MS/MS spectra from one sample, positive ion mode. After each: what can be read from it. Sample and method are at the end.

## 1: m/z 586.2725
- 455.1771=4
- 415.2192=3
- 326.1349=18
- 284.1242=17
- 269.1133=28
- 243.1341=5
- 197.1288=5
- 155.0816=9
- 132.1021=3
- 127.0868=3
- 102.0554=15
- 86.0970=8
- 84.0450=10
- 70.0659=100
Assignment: Ion C25H40N5O11+, likely [M+H]+ of C25H39N5O11; structure open. Class: Carboxylic acids and derivatives. Confidence 0.97. Retention time: 547 s.
Peaks:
  m/z 455.1771 C19H27N4O9+
  m/z 326.1349 C14H20N3O6+
  m/z 284.1242 C12H18N3O5+
  m/z 269.1133 C12H17N2O5+
  m/z 243.1341 C11H19N2O4+
  m/z 197.1288 C10H17N2O2+
  m/z 155.0816 C7H11N2O2+
  m/z 102.0554 C4H8NO2+
  m/z 86.0970 C5H12N+
  m/z 84.0450 C4H6NO+
  m/z 70.0659 C4H8N+

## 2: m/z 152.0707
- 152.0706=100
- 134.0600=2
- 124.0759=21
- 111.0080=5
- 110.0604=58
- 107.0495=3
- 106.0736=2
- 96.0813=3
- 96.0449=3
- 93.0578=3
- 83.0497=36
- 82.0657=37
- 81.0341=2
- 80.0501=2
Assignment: Composition C8H10NO2+; not identified further. Confidence 1.00. Retention time: 550 s.
Peaks:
  m/z 152.0706 C8H10NO2+ precursor
  m/z 134.0600 C8H8NO+ (H2O lost)
  m/z 124.0759 C7H10NO+ (CO lost)
  m/z 110.0604 C6H8NO+ (C2H2O lost)
  m/z 107.0495 C7H7O+ (CH3NO lost)
  m/z 96.0813 C6H10N+ (C2O2 lost)
  m/z 96.0449 C5H6NO+ (C3H4O lost)
  m/z 83.0497 C5H7O+ (C3H3NO lost)
  m/z 82.0657 C5H8N+ (C3H2O2 lost)

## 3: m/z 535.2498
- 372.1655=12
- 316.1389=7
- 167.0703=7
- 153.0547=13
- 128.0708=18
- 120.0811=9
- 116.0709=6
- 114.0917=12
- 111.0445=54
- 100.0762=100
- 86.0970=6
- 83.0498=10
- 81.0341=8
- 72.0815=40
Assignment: Level 4: C23H38N2O12 | [M+H]+. Retention time: 551 s.
Peaks:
  m/z 372.1655 C17H26NO8+
  m/z 316.1389 C14H22NO7+
  m/z 167.0703 C9H11O3+
  m/z 153.0547 C8H9O3+
  m/z 128.0708 C6H10NO2+
  m/z 120.0811 C8H10N+
  m/z 116.0709 C5H10NO2+
  m/z 114.0917 C6H12NO+
  m/z 111.0445 C6H7O2+
  m/z 100.0762 C5H10NO+
  m/z 86.0970 C5H12N+
  m/z 83.0498 C5H7O+
  m/z 81.0341 C5H5O+
  m/z 72.0815 C4H10N+

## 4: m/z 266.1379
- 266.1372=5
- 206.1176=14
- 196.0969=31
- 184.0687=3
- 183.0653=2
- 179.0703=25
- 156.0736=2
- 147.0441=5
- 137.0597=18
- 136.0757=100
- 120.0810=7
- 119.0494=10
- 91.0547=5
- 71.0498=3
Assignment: Level 3: related to the [M+H]+ ion of 3-hydroxypentanoyl tyrosine, CCC(O)CC(=O)NC(Cc1ccc(O)cc1)C(=O)O, with -O (-15.9949 Da). (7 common, 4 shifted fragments) Likely C14H19NO4, observed as [M+H]+. Reads as one oxygen fewer (a deoxy form). Retention time: 552 s.
Peaks:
  m/z 266.1372 C14H20NO4+ precursor
  m/z 206.1176 C12H16NO2+ (C2H4O2 lost)
  m/z 196.0969 C10H14NO3+ (C4H6O lost)
  m/z 179.0703 C10H11O3+ (C4H9NO lost)
  m/z 147.0441 C9H7O2+
  m/z 137.0597 C8H9O2+
  m/z 136.0757 C8H10NO+
  m/z 120.0810 C8H10N+
  m/z 119.0494 C8H7O+
  m/z 91.0547 C7H7+
  m/z 71.0498 C4H7O+

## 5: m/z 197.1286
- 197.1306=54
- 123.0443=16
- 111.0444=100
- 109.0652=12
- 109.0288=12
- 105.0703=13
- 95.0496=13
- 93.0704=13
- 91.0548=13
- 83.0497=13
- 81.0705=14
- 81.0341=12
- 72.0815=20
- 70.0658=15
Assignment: Not annotated. Retention time: 559 s.

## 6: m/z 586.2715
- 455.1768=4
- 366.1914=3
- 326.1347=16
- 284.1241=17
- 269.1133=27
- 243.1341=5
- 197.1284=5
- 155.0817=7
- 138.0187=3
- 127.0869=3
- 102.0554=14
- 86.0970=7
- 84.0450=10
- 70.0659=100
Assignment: Ion C25H40N5O11+, likely [M+H]+ of C25H39N5O11; structure open. Class: Carboxylic acids and derivatives. Confidence 0.97. Retention time: 563 s.
Peaks:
  m/z 455.1768 C19H27N4O9+
  m/z 326.1347 C14H20N3O6+
  m/z 284.1241 C12H18N3O5+
  m/z 269.1133 C12H17N2O5+
  m/z 243.1341 C11H19N2O4+
  m/z 197.1284 C10H17N2O2+
  m/z 155.0817 C7H11N2O2+
  m/z 102.0554 C4H8NO2+
  m/z 86.0970 C5H12N+
  m/z 84.0450 C4H6NO+
  m/z 70.0659 C4H8N+

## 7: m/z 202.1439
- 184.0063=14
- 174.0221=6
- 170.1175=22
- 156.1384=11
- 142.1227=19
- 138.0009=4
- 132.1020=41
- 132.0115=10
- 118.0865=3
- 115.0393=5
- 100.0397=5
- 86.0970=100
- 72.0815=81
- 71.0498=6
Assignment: Ion C10H20NO3+, likely [M+H]+ of C10H19NO3; structure open. Confidence 0.97. Retention time: 570 s.
Peaks:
  m/z 170.1175 C9H16NO2+ (CH4O lost)
  m/z 156.1384 C9H18NO+ (CH2O2 lost)
  m/z 142.1227 C8H16NO+ (C2H4O2 lost)
  m/z 132.1020 C6H14NO2+ (C4H6O lost)
  m/z 115.0393 C5H7O3+ (C5H13N lost)
  m/z 100.0397 C4H6NO2+
  m/z 86.0970 C5H12N+
  m/z 72.0815 C4H10N+
  m/z 71.0498 C4H7O+

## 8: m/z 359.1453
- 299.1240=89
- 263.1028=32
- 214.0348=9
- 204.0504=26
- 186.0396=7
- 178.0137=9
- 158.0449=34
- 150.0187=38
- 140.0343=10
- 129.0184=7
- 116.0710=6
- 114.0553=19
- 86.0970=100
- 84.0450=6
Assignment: Ion C15H23N2O8+, likely [M+H]+ of C15H22N2O8; structure open. Class: Carboxylic acids and derivatives. Confidence 0.94. Retention time: 571 s.
Peaks:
  m/z 299.1240 C13H19N2O6+ (C2H4O2 lost)
  m/z 263.1028 C13H15N2O4+ (C2H8O4 lost)
  m/z 214.0348 C8H8NO6+
  m/z 204.0504 C7H10NO6+
  m/z 186.0396 C7H8NO5+
  m/z 158.0449 C6H8NO4+
  m/z 150.0187 C7H4NO3+
  m/z 140.0343 C6H6NO3+
  m/z 129.0184 C5H5O4+
  m/z 116.0710 C5H10NO2+
  m/z 114.0553 C5H8NO2+
  m/z 86.0970 C5H12N+
  m/z 84.0450 C4H6NO+

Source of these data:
Organism listed for the study: Streptomyces
Instrument: Q Exactive
Run details: extract: methanol; genotype: wild type
Data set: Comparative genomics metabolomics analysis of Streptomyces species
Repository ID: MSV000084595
